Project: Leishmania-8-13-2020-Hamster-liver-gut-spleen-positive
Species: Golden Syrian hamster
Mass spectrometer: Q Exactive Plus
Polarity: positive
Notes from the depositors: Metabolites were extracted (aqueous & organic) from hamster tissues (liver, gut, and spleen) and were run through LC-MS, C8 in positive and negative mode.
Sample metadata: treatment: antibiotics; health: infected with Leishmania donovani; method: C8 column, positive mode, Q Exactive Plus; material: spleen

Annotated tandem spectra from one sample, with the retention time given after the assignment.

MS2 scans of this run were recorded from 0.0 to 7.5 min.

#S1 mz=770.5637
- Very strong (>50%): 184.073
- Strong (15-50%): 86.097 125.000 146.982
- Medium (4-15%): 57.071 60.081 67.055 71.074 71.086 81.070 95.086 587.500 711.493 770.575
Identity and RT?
Composition C41H82NNaO8P+; not identified further. Class: Glycerophospholipids. Another ion of the same compound would help confirm this. Confidence 0.96. RT 335 s.

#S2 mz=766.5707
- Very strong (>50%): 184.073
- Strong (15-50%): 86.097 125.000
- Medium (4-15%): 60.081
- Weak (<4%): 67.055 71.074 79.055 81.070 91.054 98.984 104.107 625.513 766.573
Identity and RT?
Fragment formulas: 184.073 C5H15NO4P+, 125.000 C2H6O4P+, 86.097 C5H12N+. ether phosphatidylcholine; PC O-36:5; C44H80NO7P; [M+H]+. Sum composition; the individual chains are not resolved. RT 244 s.

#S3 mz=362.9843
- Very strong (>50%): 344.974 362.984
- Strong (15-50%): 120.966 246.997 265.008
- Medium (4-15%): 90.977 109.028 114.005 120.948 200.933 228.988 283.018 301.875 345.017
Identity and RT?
Fragment formulas: 344.974 C6H12NaO11P2+, 265.008 C6H11NaO8P+, 228.988 CH11O9P2+, 200.933 H4NaO7P2+. Likely formula C6H14O12P2 ([M+Na]+, ion C6H14NaO12P2+). Confidence 0.99. RT 439 s.
Candidates for C6H14O12P2 [M+Na]+, with the chance of each: 0.48 1,6-di-O-phosphono-fructose, O=C(COP(=O)(O)O)C(O)C(O)C(O)COP(=O)(O)O; 0.13 Fosfructose, O=P(O)(O)OCC1OC(O)(COP(=O)(O)O)C(O)C1O; 0.05 O=C(COP(=O)(O)O)C(O)C(O)C(CO)OP(=O)(O)O; 0.04 O=C(CO)C(OP(=O)(O)O)C(O)C(O)COP(=O)(O)O; 0.30 not listed

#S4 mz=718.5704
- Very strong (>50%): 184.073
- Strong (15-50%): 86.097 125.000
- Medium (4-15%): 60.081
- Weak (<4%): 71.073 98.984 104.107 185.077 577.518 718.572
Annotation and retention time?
Fragments: 184.073 C5H15NO4P+, 86.097 C5H12N+. Lipid: PC O-32:1 (C40H80NO7P, [M+H]+). RT 264 s.

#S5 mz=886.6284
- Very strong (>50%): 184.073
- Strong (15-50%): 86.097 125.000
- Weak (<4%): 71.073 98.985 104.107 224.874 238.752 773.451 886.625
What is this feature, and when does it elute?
Lipid: PC 44:8 (C52H88NO8P, [M+H]+). RT 247 s.

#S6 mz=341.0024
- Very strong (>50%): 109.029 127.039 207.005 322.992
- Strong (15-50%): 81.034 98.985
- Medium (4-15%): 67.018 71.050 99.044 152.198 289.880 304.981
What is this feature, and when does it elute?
Main product ions: 127.039 C6H7O3+, 109.029 C6H5O2+. Likely formula C6H14O12P2 ([M+H]+, ion C6H15O12P2+). Confidence 0.98. RT 434 s.
Candidates for C6H14O12P2 [M+H]+, with the chance of each: 0.16 1,6-di-O-phosphono-fructose, O=C(COP(=O)(O)O)C(O)C(O)C(O)COP(=O)(O)O; 0.14 Fosfructose, O=P(O)(O)OCC1OC(O)(COP(=O)(O)O)C(O)C1O; 0.09 1D-Myo-inositol 1,3-bisphosphate, O=P(O)(O)OC1C(O)C(O)C(O)C(OP(=O)(O)O)C1O; 0.07 Glucose-1,6-diphosphate, O=P(O)(O)OCC1OC(OP(=O)(O)O)C(O)C(O)C1O; 0.04 O=P(O)(O)OCC1OC(O)C(OP(=O)(O)O)C(O)C1O (in silico); 0.50 not listed

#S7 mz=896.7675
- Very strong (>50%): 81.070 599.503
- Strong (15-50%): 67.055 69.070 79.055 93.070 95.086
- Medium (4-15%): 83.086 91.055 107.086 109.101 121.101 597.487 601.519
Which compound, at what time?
Main product ions: 599.503 C39H67O4+, 81.070 C6H9+, 67.055 C5H7+. [M+NH4]+ of TG 54:6, C57H98O6 (rule-based lipid annotation). RT 303 s.

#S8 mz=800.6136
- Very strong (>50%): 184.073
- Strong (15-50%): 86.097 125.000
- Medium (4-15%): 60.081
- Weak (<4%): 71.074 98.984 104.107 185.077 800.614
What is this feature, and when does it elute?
Peaks explained: 184.073 C5H15NO4P+, 125.000 C2H6O4P+, 86.097 C5H12N+, 60.081 C3H10N+. Composition C45H87NO8P+; not identified further. Confidence 1.00. RT 338 s.

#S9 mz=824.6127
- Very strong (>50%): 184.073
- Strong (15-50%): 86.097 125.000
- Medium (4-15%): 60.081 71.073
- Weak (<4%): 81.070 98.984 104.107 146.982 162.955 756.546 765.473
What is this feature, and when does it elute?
Peaks explained: 184.073 C5H15NO4P+, 86.097 C5H12N+. Composition C47H87NO8P+; not identified further. Class: Glycerophospholipids. Confidence 0.99. RT 304 s.

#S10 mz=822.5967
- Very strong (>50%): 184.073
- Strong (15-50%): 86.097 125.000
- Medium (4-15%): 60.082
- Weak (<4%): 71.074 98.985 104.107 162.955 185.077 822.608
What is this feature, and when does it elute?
Peaks explained: 184.073 C5H15NO4P+, 125.000 C2H6O4P+, 86.097 C5H12N+, 60.082 C3H10N+. Composition C47H85NO8P+; not identified further. Confidence 0.99. RT 251 s.

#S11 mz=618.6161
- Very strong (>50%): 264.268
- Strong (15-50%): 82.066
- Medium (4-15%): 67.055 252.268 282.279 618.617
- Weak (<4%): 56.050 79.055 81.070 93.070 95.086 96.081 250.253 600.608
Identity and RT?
Assigned ions: 264.268 C18H34N+, 82.066 C5H8N+. ceramide; Cer 18:1;O2/23:0; C41H81NO3; [M+H-H2O]+. Double-bond positions are not determined. RT 310 s.

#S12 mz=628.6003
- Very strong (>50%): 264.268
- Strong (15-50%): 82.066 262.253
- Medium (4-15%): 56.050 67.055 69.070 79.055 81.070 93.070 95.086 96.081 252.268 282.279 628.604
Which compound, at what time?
Main product ions: 264.268 C18H34N+, 82.066 C5H8N+. Lipid: Cer 18:1;O2/24:2 (C42H79NO3, [M+H-H2O]+). RT 279 s.

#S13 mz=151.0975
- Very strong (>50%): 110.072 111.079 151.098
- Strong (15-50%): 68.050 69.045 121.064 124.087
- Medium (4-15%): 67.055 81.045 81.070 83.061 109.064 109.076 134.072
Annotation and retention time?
Fragment formulas: 124.087 C6H10N3+, 110.072 C5H8N3+, 69.045 C3H5N2+. Composition C7H11N4+; not identified further. Confidence 0.99. RT 270 s.

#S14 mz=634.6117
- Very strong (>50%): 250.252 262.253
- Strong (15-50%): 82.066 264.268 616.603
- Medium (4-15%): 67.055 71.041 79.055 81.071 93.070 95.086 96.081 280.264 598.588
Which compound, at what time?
Assigned ions: 264.268 C18H34N+, 262.253 C18H32N+, 250.252 C17H32N+, 82.066 C5H8N+. Lipid: Cer 41:2;O2 (C41H79NO3, [M+H]+). RT 288 s.

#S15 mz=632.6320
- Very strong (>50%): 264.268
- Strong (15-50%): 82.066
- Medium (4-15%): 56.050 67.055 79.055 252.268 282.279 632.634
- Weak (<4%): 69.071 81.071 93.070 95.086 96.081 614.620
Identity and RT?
ceramide; Cer 18:1;O2/24:0; C42H83NO3; [M+H-H2O]+. RT 325 s.

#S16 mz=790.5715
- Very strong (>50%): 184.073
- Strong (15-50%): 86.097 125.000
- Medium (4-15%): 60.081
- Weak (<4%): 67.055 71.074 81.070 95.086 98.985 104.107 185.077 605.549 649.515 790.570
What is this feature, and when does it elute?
Main product ions: 184.073 C5H15NO4P+, 125.000 C2H6O4P+, 86.097 C5H12N+. Lipid: PC O-38:7 (C46H80NO7P, [M+H]+). Sum composition; the individual chains are not resolved. RT 230 s.

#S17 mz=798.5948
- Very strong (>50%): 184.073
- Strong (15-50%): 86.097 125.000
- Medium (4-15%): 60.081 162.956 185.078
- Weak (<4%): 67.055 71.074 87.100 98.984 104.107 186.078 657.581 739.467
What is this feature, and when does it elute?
Fragments: 184.073 C5H15NO4P+, 125.000 C2H6O4P+, 86.097 C5H12N+, 60.081 C3H10N+. Composition C45H85NO8P+; not identified further. Confidence 1.00. RT 275 s.

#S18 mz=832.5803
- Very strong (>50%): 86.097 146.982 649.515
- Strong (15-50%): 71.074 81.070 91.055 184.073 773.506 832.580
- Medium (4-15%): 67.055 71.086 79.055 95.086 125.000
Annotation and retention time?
Fragment formulas: 146.982 C2H5NaO4P+, 91.055 C7H7+, 86.097 C5H12N+. Ion formula probably C46H84NNaO8P+. Confidence 0.57. RT 332 s.

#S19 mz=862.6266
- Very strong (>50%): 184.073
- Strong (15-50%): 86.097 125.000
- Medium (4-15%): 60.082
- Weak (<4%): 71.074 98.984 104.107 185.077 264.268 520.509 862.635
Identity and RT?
Peaks explained: 184.073 C5H15NO4P+, 125.000 C2H6O4P+, 86.097 C5H12N+, 60.082 C3H10N+. Fragments are those of a phosphatidylcholine. Mass fits PC 42:6, C50H88NO8P, as [M+H]+. RT 260 s.

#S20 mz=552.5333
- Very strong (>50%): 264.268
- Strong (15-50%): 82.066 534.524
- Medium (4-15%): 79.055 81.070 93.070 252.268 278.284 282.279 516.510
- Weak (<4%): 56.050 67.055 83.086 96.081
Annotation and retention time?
Fragments: 534.524 C35H68NO2+, 278.284 C19H36N+, 264.268 C18H34N+, 82.066 C5H8N+. Level 3: Cer 18:1;O2/17:0 | C35H69NO3 | [M+H]+. RT 248 s.

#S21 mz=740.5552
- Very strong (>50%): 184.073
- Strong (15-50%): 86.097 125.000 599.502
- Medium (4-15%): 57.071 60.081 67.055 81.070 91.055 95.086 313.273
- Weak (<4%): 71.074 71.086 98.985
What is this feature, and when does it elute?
Fragment formulas: 599.502 C39H67O4+, 184.073 C5H15NO4P+, 125.000 C2H6O4P+, 91.055 C7H7+, 86.097 C5H12N+, 60.081 C3H10N+. ether phosphatidylcholine; PC O-34:4; C42H78NO7P; [M+H]+. RT 231 s.

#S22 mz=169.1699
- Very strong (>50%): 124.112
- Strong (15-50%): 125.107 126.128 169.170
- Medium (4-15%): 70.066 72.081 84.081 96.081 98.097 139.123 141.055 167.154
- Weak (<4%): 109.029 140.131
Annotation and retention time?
Peaks explained: 126.128 C8H16N+, 124.112 C8H14N+. Likely formula C10H20N2 ([M+H]+, ion C10H21N2+). Confidence 0.91. RT 341 s.

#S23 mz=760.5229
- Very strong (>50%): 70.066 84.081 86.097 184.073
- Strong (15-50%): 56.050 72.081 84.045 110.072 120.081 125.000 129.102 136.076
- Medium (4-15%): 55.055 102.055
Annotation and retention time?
Fragment formulas: 184.073 C5H15NO4P+, 86.097 C5H12N+, 84.081 C5H10N+, 84.045 C4H6NO+, 72.081 C4H10N+, 70.066 C4H8N+. ether phosphatidylcholine; PC O-36:8; C44H74NO7P; [M+H]+. RT 357 s.

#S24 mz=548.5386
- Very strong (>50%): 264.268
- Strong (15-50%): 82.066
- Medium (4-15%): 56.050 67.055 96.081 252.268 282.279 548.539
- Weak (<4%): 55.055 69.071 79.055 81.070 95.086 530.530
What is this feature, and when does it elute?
Assigned ions: 282.279 C18H36NO+, 264.268 C18H34N+, 82.066 C5H8N+. Composition C36H70NO2+; not identified further. Confidence 1.00. RT 258 s.

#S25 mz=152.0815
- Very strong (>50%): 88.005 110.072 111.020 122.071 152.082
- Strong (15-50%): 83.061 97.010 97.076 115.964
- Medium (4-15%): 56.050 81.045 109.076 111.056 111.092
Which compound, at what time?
Assigned ions: 122.071 C6H8N3+, 110.072 C5H8N3+, 83.061 C4H7N2+. Composition C7H10N3O+; not identified further. Confidence 0.99. RT 309 s.

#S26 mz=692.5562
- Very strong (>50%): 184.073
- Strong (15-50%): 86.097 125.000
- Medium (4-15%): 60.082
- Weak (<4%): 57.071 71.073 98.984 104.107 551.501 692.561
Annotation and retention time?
Level 3: PC O-30:0 | C38H78NO7P | [M+H]+. RT 257 s.

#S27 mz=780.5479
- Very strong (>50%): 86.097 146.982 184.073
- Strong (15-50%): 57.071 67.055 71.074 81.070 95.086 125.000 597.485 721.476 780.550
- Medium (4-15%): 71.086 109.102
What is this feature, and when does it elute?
Peaks explained: 721.476 C39H71NaO8P+, 146.982 C2H5NaO4P+, 86.097 C5H12N+. Likely formula C42H80NO8P ([M+Na]+, ion C42H80NNaO8P+). Confidence 0.95. RT 241 s.

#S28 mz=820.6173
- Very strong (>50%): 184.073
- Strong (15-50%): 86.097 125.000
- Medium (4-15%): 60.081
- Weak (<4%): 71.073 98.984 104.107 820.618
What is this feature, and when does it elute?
ether phosphatidylcholine; PC O-40:6; C48H86NO7P; [M+H]+. RT 265 s.
